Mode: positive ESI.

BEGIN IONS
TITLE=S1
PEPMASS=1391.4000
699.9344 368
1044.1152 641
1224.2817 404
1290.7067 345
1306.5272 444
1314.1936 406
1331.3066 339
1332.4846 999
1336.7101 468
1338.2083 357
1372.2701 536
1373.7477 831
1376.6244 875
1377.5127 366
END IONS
No annotation. RT 26.4 min.

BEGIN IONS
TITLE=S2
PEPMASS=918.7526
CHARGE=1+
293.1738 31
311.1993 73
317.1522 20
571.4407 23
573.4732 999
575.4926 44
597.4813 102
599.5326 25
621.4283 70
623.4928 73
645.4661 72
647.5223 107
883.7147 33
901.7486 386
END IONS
Ion formula C59H100NO6+; adduct and structure open. Class: Glycerolipids. RT 26.5 min.
Peaks: m/z 311.1993 C21H27O2+; m/z 573.4732 C36H63NO4+•; m/z 647.5223 C40H71O6+; m/z 901.7486 C59H99NO5+•

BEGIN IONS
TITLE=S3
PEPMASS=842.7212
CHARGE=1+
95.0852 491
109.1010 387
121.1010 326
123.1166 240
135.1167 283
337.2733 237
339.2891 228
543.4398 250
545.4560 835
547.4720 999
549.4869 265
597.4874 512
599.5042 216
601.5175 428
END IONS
[M+NH4]+ of TG 50:5, C53H92O6 (rule-based lipid annotation). RT 26.4 min.
Peaks: m/z 95.0852 C7H11+; m/z 109.1010 C8H13+; m/z 121.1010 C9H13+; m/z 123.1166 C9H15+; m/z 135.1167 C10H15+; m/z 337.2733 C21H37O3+; m/z 339.2891 C21H39O3+; m/z 543.4398 C35H59O4+; m/z 545.4560 C35H61O4+; m/z 547.4720 C35H63O4+; m/z 549.4869 C35H65O4+; m/z 597.4874 C39H65O4+; m/z 599.5042 C39H67O4+; m/z 601.5175 C39H69O4+

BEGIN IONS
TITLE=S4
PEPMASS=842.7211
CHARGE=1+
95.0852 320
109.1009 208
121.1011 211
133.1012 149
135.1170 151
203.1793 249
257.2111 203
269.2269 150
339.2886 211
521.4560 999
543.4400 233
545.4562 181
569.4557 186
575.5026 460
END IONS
triacylglycerol; TG 50:5; C53H92O6; [M+NH4]+. RT 26.6 min.
Peaks: m/z 95.0852 C7H11+; m/z 109.1009 C8H13+; m/z 121.1011 C9H13+; m/z 133.1012 C10H13+; m/z 135.1170 C10H15+; m/z 203.1793 C15H23+; m/z 257.2111 C15H29O3+; m/z 269.2269 C20H29+; m/z 339.2886 C21H39O3+; m/z 521.4560 C33H61O4+; m/z 543.4400 C35H59O4+; m/z 545.4562 C35H61O4+; m/z 569.4557 C37H61O4+; m/z 575.5026 C37H67O4+

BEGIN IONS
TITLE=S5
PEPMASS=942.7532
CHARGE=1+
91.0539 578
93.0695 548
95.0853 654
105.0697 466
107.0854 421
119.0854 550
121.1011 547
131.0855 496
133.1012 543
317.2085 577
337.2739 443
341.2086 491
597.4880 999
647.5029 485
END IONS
Level 3: TG 58:11 | C61H96O6 | [M+NH4]+. RT 26.1 min.
Peaks: m/z 91.0539 C7H7+; m/z 93.0695 C7H9+; m/z 95.0853 C7H11+; m/z 105.0697 C8H9+; m/z 107.0854 C8H11+; m/z 119.0854 C9H11+; m/z 121.1011 C9H13+; m/z 131.0855 C10H11+; m/z 133.1012 C10H13+; m/z 337.2739 C21H37O3+; m/z 597.4880 C39H65O4+; m/z 647.5029 C43H67O4+

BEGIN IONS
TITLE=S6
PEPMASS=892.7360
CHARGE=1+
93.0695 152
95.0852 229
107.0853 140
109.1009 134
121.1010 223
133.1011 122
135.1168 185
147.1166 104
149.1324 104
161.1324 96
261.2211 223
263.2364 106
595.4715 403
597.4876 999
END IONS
Level 3: TG 54:8 | C57H94O6 | [M+NH4]+. RT 26.0 min.
Peaks: m/z 93.0695 C7H9+; m/z 95.0852 C7H11+; m/z 107.0853 C8H11+; m/z 109.1009 C8H13+; m/z 121.1010 C9H13+; m/z 133.1011 C10H13+; m/z 135.1168 C10H15+; m/z 147.1166 C11H15+; m/z 149.1324 C11H17+; m/z 161.1324 C12H17+; m/z 261.2211 C18H29O+; m/z 263.2364 C18H31O+; m/z 595.4715 C39H63O4+; m/z 597.4876 C39H65O4+

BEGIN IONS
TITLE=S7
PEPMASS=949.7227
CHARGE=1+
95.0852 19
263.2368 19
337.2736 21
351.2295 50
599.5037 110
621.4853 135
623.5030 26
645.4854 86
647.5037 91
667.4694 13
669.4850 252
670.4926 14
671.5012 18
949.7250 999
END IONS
Best ion formula, uncertain: C61H98NaO6+. RT 26.5 min.
Peaks: m/z 95.0852 C7H11+; m/z 263.2368 C18H31O+; m/z 337.2736 C21H37O3+; m/z 351.2295 C22H32NaO2+; m/z 599.5037 C39H67O4+; m/z 647.5037 C43H67O4+; m/z 949.7250 C61H98NaO6+ precursor

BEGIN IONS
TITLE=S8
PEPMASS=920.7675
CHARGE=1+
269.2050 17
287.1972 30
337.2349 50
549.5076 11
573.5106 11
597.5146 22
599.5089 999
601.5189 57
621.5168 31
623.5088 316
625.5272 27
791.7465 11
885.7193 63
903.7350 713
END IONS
Ion formula C59H102NO6+; adduct and structure open. Class: Glycerolipids. RT 26.7 min.
Peaks: m/z 601.5189 C39H69O4+; m/z 623.5088 C37H69NO6+•

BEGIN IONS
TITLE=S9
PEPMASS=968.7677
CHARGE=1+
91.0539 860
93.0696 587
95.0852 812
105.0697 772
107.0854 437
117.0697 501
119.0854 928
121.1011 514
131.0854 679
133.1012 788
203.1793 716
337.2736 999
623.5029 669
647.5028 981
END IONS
Lipid: TG 60:12 (C63H98O6, [M+NH4]+). RT 26.3 min.
Peaks: m/z 91.0539 C7H7+; m/z 93.0696 C7H9+; m/z 95.0852 C7H11+; m/z 105.0697 C8H9+; m/z 107.0854 C8H11+; m/z 117.0697 C9H9+; m/z 119.0854 C9H11+; m/z 121.1011 C9H13+; m/z 131.0854 C10H11+; m/z 133.1012 C10H13+; m/z 203.1793 C15H23+; m/z 337.2736 C21H37O3+; m/z 623.5029 C41H67O4+; m/z 647.5028 C43H67O4+

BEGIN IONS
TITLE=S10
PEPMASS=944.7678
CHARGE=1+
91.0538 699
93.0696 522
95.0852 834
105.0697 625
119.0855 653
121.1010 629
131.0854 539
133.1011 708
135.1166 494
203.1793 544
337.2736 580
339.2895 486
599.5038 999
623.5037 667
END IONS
Level 3: TG 58:10 | C61H98O6 | [M+NH4]+. RT 26.6 min.
Peaks: m/z 91.0538 C7H7+; m/z 93.0696 C7H9+; m/z 95.0852 C7H11+; m/z 105.0697 C8H9+; m/z 119.0855 C9H11+; m/z 121.1010 C9H13+; m/z 131.0854 C10H11+; m/z 133.1011 C10H13+; m/z 135.1166 C10H15+; m/z 203.1793 C15H23+; m/z 337.2736 C21H37O3+; m/z 339.2895 C21H39O3+; m/z 599.5038 C39H67O4+; m/z 623.5037 C41H67O4+

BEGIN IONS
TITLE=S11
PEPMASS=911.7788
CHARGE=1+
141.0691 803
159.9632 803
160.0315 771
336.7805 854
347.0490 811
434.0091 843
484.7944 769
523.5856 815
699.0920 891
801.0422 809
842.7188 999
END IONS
Not annotated. RT 26.8 min.

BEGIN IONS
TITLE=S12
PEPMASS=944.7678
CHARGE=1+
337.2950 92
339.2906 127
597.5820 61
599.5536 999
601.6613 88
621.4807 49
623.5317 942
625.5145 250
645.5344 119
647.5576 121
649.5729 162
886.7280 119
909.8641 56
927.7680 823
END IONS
Ion formula C61H102NO6+; adduct and structure open. Class: Glycerolipids. RT 26.6 min.
Peaks: m/z 339.2906 C24H37N+•; m/z 597.5820 C38H77O4+; m/z 599.5536 C44H71+; m/z 645.5344 C40H71NO5+•; m/z 647.5576 C41H75O5+; m/z 649.5729 C48H73+; m/z 886.7280 C58H96NO5+ (C3H6O lost); m/z 927.7680 C61H101NO5+•

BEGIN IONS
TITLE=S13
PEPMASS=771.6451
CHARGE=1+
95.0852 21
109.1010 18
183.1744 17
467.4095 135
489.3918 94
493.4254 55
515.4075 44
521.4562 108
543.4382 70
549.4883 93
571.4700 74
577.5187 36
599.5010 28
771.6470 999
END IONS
C47H88NaO6+; most likely C47H88O6 as [M+Na]+. No structure assigned. Class: Glycerolipids. RT 26.6 min.
Peaks: m/z 95.0852 C7H11+; m/z 109.1010 C8H13+; m/z 183.1744 C12H23O+; m/z 467.4095 C29H55O4+; m/z 493.4254 C31H57O4+; m/z 515.4075 C31H56NaO4+; m/z 521.4562 C33H61O4+; m/z 543.4382 C33H60NaO4+; m/z 549.4883 C35H65O4+; m/z 571.4700 C35H64NaO4+; m/z 577.5187 C37H69O4+ (C10H19NaO2 lost); m/z 599.5010 C37H68NaO4+ (C10H20O2 lost); m/z 771.6470 C47H88NaO6+ precursor

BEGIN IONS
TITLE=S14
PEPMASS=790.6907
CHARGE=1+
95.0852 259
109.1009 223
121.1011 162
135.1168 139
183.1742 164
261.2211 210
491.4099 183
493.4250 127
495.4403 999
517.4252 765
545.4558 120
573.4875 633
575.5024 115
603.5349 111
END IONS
triacylglycerol; TG 46:3; C49H88O6; [M+NH4]+. RT 26.3 min.
Peaks: m/z 95.0852 C7H11+; m/z 109.1009 C8H13+; m/z 121.1011 C9H13+; m/z 135.1168 C10H15+; m/z 183.1742 C12H23O+; m/z 261.2211 C18H29O+; m/z 491.4099 C31H55O4+; m/z 493.4250 C31H57O4+; m/z 495.4403 C31H59O4+; m/z 517.4252 C33H57O4+; m/z 545.4558 C35H61O4+; m/z 573.4875 C37H65O4+; m/z 575.5024 C37H67O4+; m/z 603.5349 C39H71O4+ (C10H21NO2 lost)

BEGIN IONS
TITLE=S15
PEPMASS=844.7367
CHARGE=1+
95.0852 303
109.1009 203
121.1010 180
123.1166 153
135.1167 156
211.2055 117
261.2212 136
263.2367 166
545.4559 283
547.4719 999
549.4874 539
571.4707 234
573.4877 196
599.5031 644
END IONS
Level 3: TG 50:4 | C53H94O6 | [M+NH4]+. RT 26.8 min.
Peaks: m/z 95.0852 C7H11+; m/z 109.1009 C8H13+; m/z 121.1010 C9H13+; m/z 123.1166 C9H15+; m/z 135.1167 C10H15+; m/z 211.2055 C14H27O+; m/z 261.2212 C18H29O+; m/z 263.2367 C18H31O+; m/z 545.4559 C35H61O4+; m/z 547.4719 C35H63O4+; m/z 549.4874 C35H65O4+; m/z 571.4707 C37H63O4+; m/z 573.4877 C37H65O4+; m/z 599.5031 C39H67O4+

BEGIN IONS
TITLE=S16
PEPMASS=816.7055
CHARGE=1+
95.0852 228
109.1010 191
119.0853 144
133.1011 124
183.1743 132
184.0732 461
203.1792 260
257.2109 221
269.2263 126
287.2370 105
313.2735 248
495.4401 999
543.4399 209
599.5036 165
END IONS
triacylglycerol; TG 48:4; C51H90O6; [M+NH4]+. RT 26.5 min.
Peaks: m/z 95.0852 C7H11+; m/z 109.1010 C8H13+; m/z 119.0853 C9H11+; m/z 133.1011 C10H13+; m/z 183.1743 C12H23O+; m/z 203.1792 C15H23+; m/z 257.2109 C15H29O3+; m/z 269.2263 C20H29+; m/z 287.2370 C20H31O+; m/z 313.2735 C19H37O3+; m/z 495.4401 C31H59O4+; m/z 543.4399 C35H59O4+; m/z 599.5036 C39H67O4+

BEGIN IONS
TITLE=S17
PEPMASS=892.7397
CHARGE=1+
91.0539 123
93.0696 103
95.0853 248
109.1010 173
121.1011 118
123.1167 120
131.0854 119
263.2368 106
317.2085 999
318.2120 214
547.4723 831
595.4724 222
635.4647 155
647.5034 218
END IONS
Lipid: TG 54:8 (C57H94O6, [M+NH4]+). RT 26.3 min.
Peaks: m/z 91.0539 C7H7+; m/z 93.0696 C7H9+; m/z 95.0853 C7H11+; m/z 109.1010 C8H13+; m/z 121.1011 C9H13+; m/z 123.1167 C9H15+; m/z 131.0854 C10H11+; m/z 263.2368 C18H31O+; m/z 547.4723 C35H63O4+; m/z 595.4724 C39H63O4+; m/z 635.4647 C41H63O5+; m/z 647.5034 C43H67O4+

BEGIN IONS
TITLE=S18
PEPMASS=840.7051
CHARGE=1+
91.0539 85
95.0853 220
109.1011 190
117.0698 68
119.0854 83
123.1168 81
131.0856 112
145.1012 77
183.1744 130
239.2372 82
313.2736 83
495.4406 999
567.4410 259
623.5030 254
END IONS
[M+NH4]+ of TG 50:6, C53H90O6 (rule-based lipid annotation). RT 26.3 min.
Peaks: m/z 91.0539 C7H7+; m/z 95.0853 C7H11+; m/z 109.1011 C8H13+; m/z 117.0698 C9H9+; m/z 119.0854 C9H11+; m/z 123.1168 C9H15+; m/z 131.0856 C10H11+; m/z 145.1012 C11H13+; m/z 183.1744 C12H23O+; m/z 239.2372 C16H31O+; m/z 313.2736 C19H37O3+; m/z 495.4406 C31H59O4+; m/z 567.4410 C37H59O4+; m/z 623.5030 C41H67O4+

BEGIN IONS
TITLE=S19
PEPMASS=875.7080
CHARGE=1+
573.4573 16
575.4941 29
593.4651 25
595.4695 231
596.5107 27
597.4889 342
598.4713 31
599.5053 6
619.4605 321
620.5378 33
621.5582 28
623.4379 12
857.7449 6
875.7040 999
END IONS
Best ion formula, uncertain: C55H96NaO6+. RT 26.9 min.
Peaks: m/z 597.4889 C39H65O4+; m/z 875.7040 C55H96NaO6+ precursor

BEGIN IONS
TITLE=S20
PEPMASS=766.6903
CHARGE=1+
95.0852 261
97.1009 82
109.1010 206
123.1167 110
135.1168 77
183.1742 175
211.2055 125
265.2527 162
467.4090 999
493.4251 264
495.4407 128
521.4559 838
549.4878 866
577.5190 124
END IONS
[M+NH4]+ of TG 44:1, C47H88O6 (rule-based lipid annotation). RT 26.5 min.
Peaks: m/z 95.0852 C7H11+; m/z 97.1009 C7H13+; m/z 109.1010 C8H13+; m/z 123.1167 C9H15+; m/z 135.1168 C10H15+; m/z 183.1742 C12H23O+; m/z 211.2055 C14H27O+; m/z 265.2527 C18H33O+; m/z 467.4090 C29H55O4+; m/z 493.4251 C31H57O4+; m/z 495.4407 C31H59O4+; m/z 521.4559 C33H61O4+; m/z 549.4878 C35H65O4+; m/z 577.5190 C37H69O4+ (C10H23NO2 lost)

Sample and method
Organism: Homo sapiens
Mass spectrometer: LTQ Velos ETD
Material: blood plasma
Clinical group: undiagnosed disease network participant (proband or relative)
Method: LC-MS/MS lipidomics positive mode
Data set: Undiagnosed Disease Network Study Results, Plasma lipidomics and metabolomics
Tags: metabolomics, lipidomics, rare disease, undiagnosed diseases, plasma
